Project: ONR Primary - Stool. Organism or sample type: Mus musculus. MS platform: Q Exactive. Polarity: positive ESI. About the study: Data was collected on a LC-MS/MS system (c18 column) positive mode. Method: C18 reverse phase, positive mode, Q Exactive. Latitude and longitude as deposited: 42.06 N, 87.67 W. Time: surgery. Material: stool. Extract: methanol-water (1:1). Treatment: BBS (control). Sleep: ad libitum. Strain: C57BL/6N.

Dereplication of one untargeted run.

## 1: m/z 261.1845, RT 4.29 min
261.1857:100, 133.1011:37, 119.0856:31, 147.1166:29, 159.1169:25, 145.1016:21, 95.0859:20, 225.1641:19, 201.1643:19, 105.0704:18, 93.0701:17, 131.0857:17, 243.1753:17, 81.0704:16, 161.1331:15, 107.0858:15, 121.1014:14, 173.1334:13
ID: Ion formula C17H25O2+; adduct and structure open. May be an in-source fragment.
Assigned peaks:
  81.0704 = C6H9+
  93.0701 = C7H9+
  95.0859 = C7H11+
  105.0704 = C8H9+
  107.0858 = C8H11+
  119.0856 = C9H11+
  121.1014 = C9H13+
  131.0857 = C10H11+
  133.1011 = C10H13+
  145.1016 = C11H13+
  147.1166 = C11H15+
  159.1169 = C12H15+
  161.1331 = C12H17+
  173.1334 = C13H17+
  201.1643 = C15H21+
  225.1641 = C17H21+
  243.1753 = C17H23O+
  261.1857 = C17H25O2+ precursor

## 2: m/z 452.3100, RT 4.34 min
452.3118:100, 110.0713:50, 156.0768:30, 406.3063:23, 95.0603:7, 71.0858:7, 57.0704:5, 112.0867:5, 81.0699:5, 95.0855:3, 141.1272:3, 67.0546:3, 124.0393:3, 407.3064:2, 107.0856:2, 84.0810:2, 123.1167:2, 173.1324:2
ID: Level 3: related to the [M+H-H2O]+ ion of His-CA, CC(CCC(=O)NC(Cc1c[nH]cn1)C(=O)O)C1CCC2C3C(O)CC4CC(O)CCC4(C)C3CC(O)C12C, with -C6H4 (-76.0313 Da). Ion formula C24H42N3O5+. The formula is firmer than the structure.
Assigned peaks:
  57.0704 = C4H9+
  67.0546 = C5H7+
  71.0858 = C5H11+
  81.0699 = C6H9+
  95.0603 = C5H7N2+
  95.0855 = C7H11+
  107.0856 = C8H11+
  110.0713 = C5H8N3+
  112.0867 = C5H10N3+
  123.1167 = C9H15+
  156.0768 = C6H10N3O2+
  452.3118 = C24H42N3O5+ precursor

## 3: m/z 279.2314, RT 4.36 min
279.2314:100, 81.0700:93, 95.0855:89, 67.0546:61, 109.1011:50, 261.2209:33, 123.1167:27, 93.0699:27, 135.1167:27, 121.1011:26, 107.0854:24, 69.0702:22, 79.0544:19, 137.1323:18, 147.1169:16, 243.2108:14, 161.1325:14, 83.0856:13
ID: Ion formula C18H31O2+; adduct and structure open. Class: Fatty Acyls.
Assigned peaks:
  67.0546 = C5H7+
  69.0702 = C5H9+
  79.0544 = C6H7+
  81.0700 = C6H9+
  83.0856 = C6H11+
  93.0699 = C7H9+
  95.0855 = C7H11+
  107.0854 = C8H11+
  109.1011 = C8H13+
  121.1011 = C9H13+
  123.1167 = C9H15+
  135.1167 = C10H15+
  137.1323 = C10H17+
  147.1169 = C11H15+
  161.1325 = C12H17+
  243.2108 = C18H27+
  261.2209 = C18H29O+
  279.2314 = C18H31O2+ precursor

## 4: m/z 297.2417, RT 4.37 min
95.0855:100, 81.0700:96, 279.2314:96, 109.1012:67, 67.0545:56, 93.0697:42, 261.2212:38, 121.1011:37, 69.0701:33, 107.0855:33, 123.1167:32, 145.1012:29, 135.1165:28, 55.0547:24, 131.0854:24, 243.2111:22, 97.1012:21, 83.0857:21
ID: Ion formula C18H33O3+; adduct and structure open.
Assigned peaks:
  55.0547 = C4H7+
  67.0545 = C5H7+
  69.0701 = C5H9+
  81.0700 = C6H9+
  83.0857 = C6H11+
  93.0697 = C7H9+
  95.0855 = C7H11+
  97.1012 = C7H13+
  107.0855 = C8H11+
  109.1012 = C8H13+
  121.1011 = C9H13+
  123.1167 = C9H15+
  131.0854 = C10H11+
  135.1165 = C10H15+
  145.1012 = C11H13+
  243.2111 = C18H27+
  261.2212 = C18H29O+
  279.2314 = C18H31O2+

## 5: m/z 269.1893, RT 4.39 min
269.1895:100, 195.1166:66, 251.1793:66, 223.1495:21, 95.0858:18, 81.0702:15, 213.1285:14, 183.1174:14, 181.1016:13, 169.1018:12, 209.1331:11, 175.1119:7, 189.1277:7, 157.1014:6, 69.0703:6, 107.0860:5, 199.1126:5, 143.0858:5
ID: Ion formula C19H25O+; adduct and structure open.
Assigned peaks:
  69.0703 = C5H9+
  81.0702 = C6H9+
  95.0858 = C7H11+
  107.0860 = C8H11+
  143.0858 = C11H11+
  157.1014 = C12H13+
  169.1018 = C13H13+
  175.1119 = C12H15O+
  181.1016 = C14H13+
  183.1174 = C14H15+
  189.1277 = C13H17O+
  195.1166 = C15H15+
  199.1126 = C14H15O+
  209.1331 = C16H17+
  251.1793 = C19H23+
  269.1895 = C19H25O+ precursor

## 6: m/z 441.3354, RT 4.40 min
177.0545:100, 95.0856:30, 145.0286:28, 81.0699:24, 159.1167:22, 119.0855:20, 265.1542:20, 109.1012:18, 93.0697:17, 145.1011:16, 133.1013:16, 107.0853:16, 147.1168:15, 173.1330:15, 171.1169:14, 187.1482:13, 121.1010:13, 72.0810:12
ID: Ion formula C29H45O3+; adduct and structure open.
Assigned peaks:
  81.0699 = C6H9+
  93.0697 = C7H9+
  95.0856 = C7H11+
  107.0853 = C8H11+
  109.1012 = C8H13+
  119.0855 = C9H11+
  121.1010 = C9H13+
  133.1013 = C10H13+
  145.0286 = C9H5O2+
  145.1011 = C11H13+
  147.1168 = C11H15+
  159.1167 = C12H15+
  171.1169 = C13H15+
  173.1330 = C13H17+
  177.0545 = C10H9O3+
  187.1482 = C14H19+

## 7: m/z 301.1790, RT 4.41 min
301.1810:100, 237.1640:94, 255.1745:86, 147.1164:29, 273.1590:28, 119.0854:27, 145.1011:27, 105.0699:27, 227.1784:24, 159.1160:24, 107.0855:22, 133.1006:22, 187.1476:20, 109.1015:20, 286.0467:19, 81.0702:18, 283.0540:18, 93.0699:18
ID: The ion is best explained as C19H25O3+.
Assigned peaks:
  81.0702 = C6H9+
  93.0699 = C7H9+
  105.0699 = C8H9+
  107.0855 = C8H11+
  109.1015 = C8H13+
  119.0854 = C9H11+
  133.1006 = C10H13+
  145.1011 = C11H13+
  147.1164 = C11H15+
  159.1160 = C12H15+
  187.1476 = C14H19+
  237.1640 = C18H21+
  255.1745 = C18H23O+
  301.1810 = C19H25O3+ precursor

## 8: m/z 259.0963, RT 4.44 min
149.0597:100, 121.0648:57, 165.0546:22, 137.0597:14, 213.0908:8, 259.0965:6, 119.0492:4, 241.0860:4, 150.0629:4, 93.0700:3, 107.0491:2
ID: O-Desmethylangolensin, CC(C(=O)c1ccc(O)cc1O)c1ccc(O)cc1; C15H14O4, [M+H]+. No standard was run. Class: Stilbenes.
Ranked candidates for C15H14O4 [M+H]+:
  O-Desmethylangolensin, CC(C(=O)c1ccc(O)cc1O)c1ccc(O)cc1, p=0.97
  something else, p=0.03
Assigned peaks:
  119.0492 = C8H7O+
  121.0648 = C8H9O+
  137.0597 = C8H9O2+
  149.0597 = C9H9O2+
  165.0546 = C9H9O3+
  213.0908 = C14H13O2+
  241.0860 = C15H13O3+
  259.0965 = C15H15O4+ precursor

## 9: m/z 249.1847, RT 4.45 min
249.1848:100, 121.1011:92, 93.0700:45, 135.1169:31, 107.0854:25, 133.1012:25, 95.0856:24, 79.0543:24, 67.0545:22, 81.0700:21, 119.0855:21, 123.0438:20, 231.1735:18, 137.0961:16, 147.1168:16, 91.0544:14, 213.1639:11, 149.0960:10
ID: Ion formula C16H25O2+; adduct and structure open.
Assigned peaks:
  67.0545 = C5H7+
  79.0543 = C6H7+
  81.0700 = C6H9+
  91.0544 = C7H7+
  93.0700 = C7H9+
  95.0856 = C7H11+
  107.0854 = C8H11+
  119.0855 = C9H11+
  121.1011 = C9H13+
  123.0438 = C7H7O2+
  133.1012 = C10H13+
  135.1169 = C10H15+
  137.0961 = C9H13O+
  147.1168 = C11H15+
  149.0960 = C10H13O+
  213.1639 = C16H21+
  231.1735 = C16H23O+
  249.1848 = C16H25O2+ precursor

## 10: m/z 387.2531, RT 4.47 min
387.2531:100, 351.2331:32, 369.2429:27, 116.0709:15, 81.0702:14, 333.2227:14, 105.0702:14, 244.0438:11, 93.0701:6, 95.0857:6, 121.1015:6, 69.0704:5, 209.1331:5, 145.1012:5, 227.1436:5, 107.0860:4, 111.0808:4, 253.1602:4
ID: Ion formula C24H35O4+; adduct and structure open. Class: Steroids and steroid derivatives.
Assigned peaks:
  69.0704 = C5H9+
  81.0702 = C6H9+
  93.0701 = C7H9+
  95.0857 = C7H11+
  105.0702 = C8H9+
  107.0860 = C8H11+
  111.0808 = C7H11O+
  121.1015 = C9H13+
  145.1012 = C11H13+
  209.1331 = C16H17+
  227.1436 = C16H19O+
  351.2331 = C24H31O2+
  369.2429 = C24H33O3+
  387.2531 = C24H35O4+ precursor

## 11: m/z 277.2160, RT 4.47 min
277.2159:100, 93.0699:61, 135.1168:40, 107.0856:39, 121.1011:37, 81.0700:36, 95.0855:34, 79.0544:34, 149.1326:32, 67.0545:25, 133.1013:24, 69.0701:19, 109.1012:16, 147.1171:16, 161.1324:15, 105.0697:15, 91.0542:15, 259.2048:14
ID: Ion formula C18H29O2+; adduct and structure open.
Assigned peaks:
  67.0545 = C5H7+
  69.0701 = C5H9+
  79.0544 = C6H7+
  81.0700 = C6H9+
  91.0542 = C7H7+
  93.0699 = C7H9+
  95.0855 = C7H11+
  105.0697 = C8H9+
  107.0856 = C8H11+
  109.1012 = C8H13+
  121.1011 = C9H13+
  133.1013 = C10H13+
  135.1168 = C10H15+
  147.1171 = C11H15+
  149.1326 = C11H17+
  161.1324 = C12H17+
  259.2048 = C18H27O+
  277.2159 = C18H29O2+ precursor

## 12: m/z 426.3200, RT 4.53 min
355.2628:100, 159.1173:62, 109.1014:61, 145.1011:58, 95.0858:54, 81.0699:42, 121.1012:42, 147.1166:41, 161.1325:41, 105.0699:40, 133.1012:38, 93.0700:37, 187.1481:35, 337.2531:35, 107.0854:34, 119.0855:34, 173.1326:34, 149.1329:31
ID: Ion C24H44NO5+, likely [M+NH4]+ of C24H40O5; structure open. Class: Steroids and steroid derivatives.
Assigned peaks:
  81.0699 = C6H9+
  93.0700 = C7H9+
  95.0858 = C7H11+
  105.0699 = C8H9+
  107.0854 = C8H11+
  109.1014 = C8H13+
  119.0855 = C9H11+
  121.1012 = C9H13+
  133.1012 = C10H13+
  145.1011 = C11H13+
  147.1166 = C11H15+
  149.1329 = C11H17+
  159.1173 = C12H15+
  161.1325 = C12H17+
  173.1326 = C13H17+
  187.1481 = C14H19+
  337.2531 = C24H33O+
  355.2628 = C24H35O2+
